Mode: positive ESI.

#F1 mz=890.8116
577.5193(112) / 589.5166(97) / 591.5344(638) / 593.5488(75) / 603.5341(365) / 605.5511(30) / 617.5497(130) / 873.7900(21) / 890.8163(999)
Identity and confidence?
Level 3: TG 53:2 | C56H104O6 | [M+NH4]+. Sum composition; the individual chains are not resolved. Retention time: 648 s.
Assigned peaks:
  577.5193: C37H69O4+
  589.5166: C38H69O4+
  591.5344: C38H71O4+
  593.5488: C38H73O4+
  603.5341: C39H71O4+
  605.5511: C39H73O4+
  617.5497: C40H73O4+
  890.8163: precursor

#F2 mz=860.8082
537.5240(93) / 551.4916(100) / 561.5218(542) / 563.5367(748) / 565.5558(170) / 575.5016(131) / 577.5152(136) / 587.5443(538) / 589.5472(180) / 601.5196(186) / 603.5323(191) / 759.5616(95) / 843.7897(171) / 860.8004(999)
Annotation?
No confident match or formula. Retention time: 652 s.

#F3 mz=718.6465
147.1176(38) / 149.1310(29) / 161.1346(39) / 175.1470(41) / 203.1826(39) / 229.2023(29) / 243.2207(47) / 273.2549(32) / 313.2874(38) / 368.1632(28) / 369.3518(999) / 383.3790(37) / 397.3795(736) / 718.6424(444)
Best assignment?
Fragments are those of a cholesteryl ester. Mass fits CE 22:4, C49H80O2, as [M+NH4]+. The chain is known only by its carbons and double bonds. Retention time: 655 s.
Assigned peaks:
  369.3518: C27H45+
  718.6424: precursor

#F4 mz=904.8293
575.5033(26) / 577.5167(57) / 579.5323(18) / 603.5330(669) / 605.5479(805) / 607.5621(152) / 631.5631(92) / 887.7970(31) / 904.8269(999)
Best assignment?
Lipid: TG 54:2 (C57H106O6, [M+NH4]+). Only the total of carbons and double bonds is known. Retention time: 655 s.
Assigned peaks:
  577.5167: C37H69O4+
  603.5330: C39H71O4+
  605.5479: C39H73O4+
  631.5631: C41H75O4+
  904.8269: precursor

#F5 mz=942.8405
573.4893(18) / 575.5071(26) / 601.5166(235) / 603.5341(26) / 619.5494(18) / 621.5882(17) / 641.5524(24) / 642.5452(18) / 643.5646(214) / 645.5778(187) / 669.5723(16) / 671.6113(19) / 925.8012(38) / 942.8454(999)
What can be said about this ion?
Lipid: TG 57:4 (C60H108O6, [M+NH4]+). Sum composition; the individual chains are not resolved. Retention time: 656 s.
Assigned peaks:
  573.4893: C37H65O4+
  575.5071: C37H67O4+
  601.5166: C39H69O4+
  603.5341: C39H71O4+
  641.5524: C42H73O4+
  642.5452: C41H72NO4+
  643.5646: C42H75O4+
  942.8454: precursor

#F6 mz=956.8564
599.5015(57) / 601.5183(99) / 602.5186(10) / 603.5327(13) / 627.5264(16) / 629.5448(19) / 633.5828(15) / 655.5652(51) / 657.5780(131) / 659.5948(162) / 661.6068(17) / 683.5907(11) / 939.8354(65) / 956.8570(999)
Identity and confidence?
triacylglycerol; TG 58:4; C61H110O6; [M+NH4]+. Retention time: 659 s.
Assigned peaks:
  599.5015: C39H67O4+
  601.5183: C39H69O4+
  602.5186: C38H68NO4+
  603.5327: C39H71O4+
  633.5828: C41H77O4+
  655.5652: C43H75O4+
  659.5948: C43H79O4+
  939.8354: C61H111O6+ loss of NH3
  956.8570: precursor

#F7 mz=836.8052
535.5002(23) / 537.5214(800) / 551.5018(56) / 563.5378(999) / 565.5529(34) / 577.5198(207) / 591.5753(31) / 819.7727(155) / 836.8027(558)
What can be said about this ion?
Best ion formula, uncertain: C53H106NO5+. Retention time: 660 s.
Assigned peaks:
  537.5214: C35H69O3+
  551.5018: C35H67O4+
  563.5378: C37H71O3+
  836.8027: precursor

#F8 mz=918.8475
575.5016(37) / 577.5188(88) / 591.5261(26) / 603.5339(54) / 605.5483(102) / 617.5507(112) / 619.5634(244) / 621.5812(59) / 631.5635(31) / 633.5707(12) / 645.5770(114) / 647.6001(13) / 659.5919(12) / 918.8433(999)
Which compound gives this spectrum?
[M+NH4]+ of TG 55:2, C58H108O6 (rule-based lipid annotation). Retention time: 661 s.
Assigned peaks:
  575.5016: C37H67O4+
  577.5188: C37H69O4+
  591.5261: C37H69NO4+•
  603.5339: C39H71O4+
  605.5483: C39H73O4+
  617.5507: C40H73O4+
  619.5634: C40H75O4+
  621.5812: C40H77O4+
  631.5635: C41H75O4+
  647.6001: C42H79O4+
  918.8433: precursor

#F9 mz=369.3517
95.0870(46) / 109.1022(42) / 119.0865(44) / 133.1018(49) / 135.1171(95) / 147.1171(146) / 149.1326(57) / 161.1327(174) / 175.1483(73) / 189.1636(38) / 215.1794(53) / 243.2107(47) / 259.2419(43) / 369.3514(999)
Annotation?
The ion is C27H45+. Class: Steroids and steroid derivatives. (p = 1.00). Retention time: 662 s.
Assigned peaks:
  109.1022: C8H13+
  119.0865: C9H11+
  133.1018: C10H13+
  135.1171: C10H15+
  147.1171: C11H15+
  149.1326: C11H17+
  161.1327: C12H17+
  175.1483: C13H19+
  189.1636: C14H21+
  215.1794: C16H23+
  243.2107: C18H27+
  259.2419: C19H31+
  369.3514: precursor

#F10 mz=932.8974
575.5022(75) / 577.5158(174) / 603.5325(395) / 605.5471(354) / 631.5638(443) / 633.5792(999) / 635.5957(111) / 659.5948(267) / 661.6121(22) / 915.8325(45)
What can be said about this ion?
No confident match or formula. Retention time: 665 s.

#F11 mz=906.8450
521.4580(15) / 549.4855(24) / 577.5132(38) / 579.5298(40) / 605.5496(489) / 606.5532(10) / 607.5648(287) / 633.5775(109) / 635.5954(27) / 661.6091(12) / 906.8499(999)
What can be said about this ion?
[M+NH4]+ of TG 54:1, C57H108O6 (rule-based lipid annotation). Retention time: 669 s.
Assigned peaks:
  549.4855: C35H65O4+
  605.5496: C39H73O4+
  607.5648: C39H75O4+
  635.5954: C41H79O4+
  906.8499: precursor

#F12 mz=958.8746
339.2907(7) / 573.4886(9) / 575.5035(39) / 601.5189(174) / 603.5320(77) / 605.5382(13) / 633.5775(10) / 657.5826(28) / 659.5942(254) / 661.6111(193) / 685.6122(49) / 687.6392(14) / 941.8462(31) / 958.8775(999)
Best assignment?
[M+NH4]+ of TG 58:3, C61H112O6 (rule-based lipid annotation). Retention time: 669 s.
Assigned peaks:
  575.5035: C37H67O4+
  601.5189: C39H69O4+
  603.5320: C39H71O4+
  657.5826: C43H77O4+
  659.5942: C43H79O4+
  661.6111: C43H81O4+
  685.6122: C45H81O4+
  958.8775: precursor

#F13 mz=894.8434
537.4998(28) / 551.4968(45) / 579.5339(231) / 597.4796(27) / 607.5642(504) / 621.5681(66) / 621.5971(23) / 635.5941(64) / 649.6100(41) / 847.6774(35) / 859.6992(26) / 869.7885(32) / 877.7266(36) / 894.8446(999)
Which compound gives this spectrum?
Lipid: TG 53:0 (C56H108O6, [M+NH4]+). Retention time: 674 s.
Assigned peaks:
  579.5339: C37H71O4+
  607.5642: C39H75O4+
  635.5941: C41H79O4+
  649.6100: C42H81O4+
  894.8446: precursor

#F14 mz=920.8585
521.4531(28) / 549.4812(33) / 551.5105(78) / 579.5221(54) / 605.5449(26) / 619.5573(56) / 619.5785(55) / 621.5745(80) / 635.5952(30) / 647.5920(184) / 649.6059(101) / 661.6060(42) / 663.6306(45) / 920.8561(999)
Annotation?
Formula only (level 4): ion C58H114NO6+; adduct uncertain. Retention time: 676 s.
Assigned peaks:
  619.5573: C39H73NO4+•
  635.5952: C41H79O4+
  661.6060: C42H79NO4+•
  663.6306: C43H83O4+
  920.8561: precursor

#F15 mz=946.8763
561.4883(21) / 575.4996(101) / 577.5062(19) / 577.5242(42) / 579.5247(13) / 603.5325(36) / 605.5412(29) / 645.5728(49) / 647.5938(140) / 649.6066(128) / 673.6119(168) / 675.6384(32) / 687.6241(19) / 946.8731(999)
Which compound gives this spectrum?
Level 4: C60H116NO6+. Retention time: 676 s.
Assigned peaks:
  561.4883: C36H65O4+
  577.5242: C37H69O4+
  603.5325: C39H71O4+
  605.5412: C38H71NO4+•
  645.5728: C41H75NO4+•
  673.6119: C44H81O4+
  946.8731: precursor

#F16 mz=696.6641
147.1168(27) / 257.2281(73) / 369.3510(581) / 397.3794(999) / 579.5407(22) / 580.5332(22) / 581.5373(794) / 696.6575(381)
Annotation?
[M+NH4]+ of CE 20:1, C47H82O2 (rule-based lipid annotation). The chain is known only by its carbons and double bonds. Retention time: 678 s.
Assigned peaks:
  257.2281: C19H29+
  369.3510: C27H45+

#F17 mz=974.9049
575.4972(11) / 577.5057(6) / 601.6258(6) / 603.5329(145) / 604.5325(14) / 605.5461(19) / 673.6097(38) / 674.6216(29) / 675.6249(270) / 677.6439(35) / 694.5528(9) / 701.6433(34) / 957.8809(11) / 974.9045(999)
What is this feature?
[M+NH4]+ of TG 59:2, C62H116O6 (rule-based lipid annotation). Retention time: 679 s.
Assigned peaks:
  603.5329: C39H71O4+
  604.5325: C38H70NO4+
  673.6097: C44H81O4+
  674.6216: C44H82O4+•
  677.6439: C44H85O4+
  701.6433: C46H85O4+
  957.8809: C62H117O6+ loss of NH3
  974.9045: precursor

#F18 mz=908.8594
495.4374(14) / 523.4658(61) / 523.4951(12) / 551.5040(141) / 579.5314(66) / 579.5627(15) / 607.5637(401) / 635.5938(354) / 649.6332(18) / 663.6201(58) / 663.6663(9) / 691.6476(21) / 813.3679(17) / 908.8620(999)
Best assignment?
Level 3: TG 54:0 | C57H110O6 | [M+NH4]+. Only the total of carbons and double bonds is known. Retention time: 682 s.
Assigned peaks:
  551.5040: C35H67O4+
  607.5637: C39H75O4+
  908.8620: precursor

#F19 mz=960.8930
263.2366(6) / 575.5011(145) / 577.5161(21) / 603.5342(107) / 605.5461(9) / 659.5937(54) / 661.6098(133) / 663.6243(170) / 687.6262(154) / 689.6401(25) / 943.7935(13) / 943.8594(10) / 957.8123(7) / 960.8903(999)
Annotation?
triacylglycerol; TG 58:2; C61H114O6; [M+NH4]+. Sum composition; the individual chains are not resolved. Retention time: 684 s.
Assigned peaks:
  575.5011: C37H67O4+
  577.5161: C37H69O4+
  603.5342: C39H71O4+
  661.6098: C43H81O4+
  687.6262: C45H83O4+
  960.8903: precursor

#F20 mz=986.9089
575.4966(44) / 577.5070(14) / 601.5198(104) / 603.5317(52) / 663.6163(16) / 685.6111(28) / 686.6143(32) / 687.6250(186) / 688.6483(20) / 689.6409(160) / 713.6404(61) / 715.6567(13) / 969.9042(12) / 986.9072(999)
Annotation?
[M+NH4]+ of TG 60:3, C63H116O6 (rule-based lipid annotation). Sum composition; the individual chains are not resolved. Retention time: 689 s.
Assigned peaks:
  601.5198: C39H69O4+
  603.5317: C39H71O4+
  685.6111: C45H81O4+
  686.6143: C44H80NO4+
  687.6250: C45H83O4+
  688.6483: C41H86NO6+
  689.6409: C45H85O4+
  713.6404: C47H85O4+
  715.6567: C47H87O4+
  986.9072: precursor

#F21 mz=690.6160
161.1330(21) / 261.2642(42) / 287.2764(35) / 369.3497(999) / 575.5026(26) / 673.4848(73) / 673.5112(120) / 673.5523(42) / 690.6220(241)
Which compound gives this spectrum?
[M+NH4]+ of CE 20:4, C47H76O2 (rule-based lipid annotation). The chain is known only by its carbons and double bonds. Retention time: 691 s.
Assigned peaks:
  369.3497: C27H45+
  690.6220: precursor

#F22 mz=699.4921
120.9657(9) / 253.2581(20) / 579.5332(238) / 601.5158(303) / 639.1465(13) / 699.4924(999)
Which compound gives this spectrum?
C37H73NaO8P+; most likely C37H73O8P as [M+Na]+. No structure assigned. Class: Glycerophospholipids. (p = 0.99). Retention time: 692 s.
Assigned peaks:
  579.5332: C35H72NaO4+
  601.5158: C37H70NaO4+ loss of H3PO4
  699.4924: precursor

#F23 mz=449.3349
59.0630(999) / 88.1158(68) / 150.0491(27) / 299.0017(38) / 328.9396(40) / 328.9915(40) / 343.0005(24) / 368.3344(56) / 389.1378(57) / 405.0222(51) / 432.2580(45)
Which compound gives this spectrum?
No confident match or formula. Retention time: 699 s.

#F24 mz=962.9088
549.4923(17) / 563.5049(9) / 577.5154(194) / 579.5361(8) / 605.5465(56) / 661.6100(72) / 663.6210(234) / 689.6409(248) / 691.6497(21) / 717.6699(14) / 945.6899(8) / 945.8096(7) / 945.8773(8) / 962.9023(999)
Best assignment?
Level 4: C61H120NO6+. Retention time: 699 s.
Assigned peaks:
  549.4923: C35H65O4+
  661.6100: C43H81O4+
  689.6409: C45H85O4+
  962.9023: precursor

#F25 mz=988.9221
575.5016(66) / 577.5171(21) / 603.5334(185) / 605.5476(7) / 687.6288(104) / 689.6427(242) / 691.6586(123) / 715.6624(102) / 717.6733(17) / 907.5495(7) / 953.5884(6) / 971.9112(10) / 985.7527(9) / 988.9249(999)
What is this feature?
Lipid: TG 60:2 (C63H118O6, [M+NH4]+). Retention time: 702 s.
Assigned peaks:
  575.5016: C37H67O4+
  577.5171: C37H69O4+
  603.5334: C39H71O4+
  687.6288: C45H83O4+
  689.6427: C45H85O4+
  691.6586: C45H87O4+
  715.6624: C47H87O4+
  717.6733: C47H89O4+
  988.9249: precursor

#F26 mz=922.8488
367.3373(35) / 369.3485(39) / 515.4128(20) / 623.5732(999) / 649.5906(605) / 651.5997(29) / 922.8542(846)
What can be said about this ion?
Unknown. Retention time: 720 s.

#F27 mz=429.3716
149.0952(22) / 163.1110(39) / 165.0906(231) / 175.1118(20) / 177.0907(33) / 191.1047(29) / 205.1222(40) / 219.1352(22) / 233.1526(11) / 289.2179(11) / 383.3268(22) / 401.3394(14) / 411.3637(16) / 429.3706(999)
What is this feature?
The ion is C29H49O2+. Class: Prenol lipids. (p = 0.99). Retention time: 725 s.
Assigned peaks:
  149.0952: C10H13O+
  163.1110: C11H15O+
  165.0906: C10H13O2+
  175.1118: C12H15O+
  177.0907: C11H13O2+
  205.1222: C13H17O2+
  233.1526: C15H21O2+
  289.2179: C19H29O2+
  401.3394: C27H45O2+ loss of C2H4
  411.3637: C29H47O+ loss of H2O
  429.3706: precursor

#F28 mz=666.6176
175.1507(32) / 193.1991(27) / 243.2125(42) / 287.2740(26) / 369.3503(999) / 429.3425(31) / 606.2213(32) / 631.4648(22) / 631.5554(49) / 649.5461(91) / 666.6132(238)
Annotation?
Lipid: CE 18:2 (C45H76O2, [M+NH4]+). The chain is known only by its carbons and double bonds. Retention time: 803 s.
Assigned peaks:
  243.2125: C18H27+
  369.3503: C27H45+
  666.6132: precursor

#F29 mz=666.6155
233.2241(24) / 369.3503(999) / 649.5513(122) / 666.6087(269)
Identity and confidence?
CE 18:2, C45H76O2, [M+NH4]+; cholesteryl ester by its class-specific fragments. Retention time: 841 s.
Assigned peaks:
  369.3503: C27H45+

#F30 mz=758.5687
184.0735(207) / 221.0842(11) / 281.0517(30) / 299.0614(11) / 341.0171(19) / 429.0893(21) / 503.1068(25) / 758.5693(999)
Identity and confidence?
Level 3: PC 34:2 | C42H80NO8P | [M+H]+. Retention time: 1072 s.
Assigned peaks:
  184.0735: C5H15NO4P+
  758.5693: precursor

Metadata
Source: Homo sapiens
Study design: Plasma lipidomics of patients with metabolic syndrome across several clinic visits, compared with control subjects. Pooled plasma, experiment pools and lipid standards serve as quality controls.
Sample metadata: material: plasma; clinical group: metabolic syndrome; time: visit 4
Data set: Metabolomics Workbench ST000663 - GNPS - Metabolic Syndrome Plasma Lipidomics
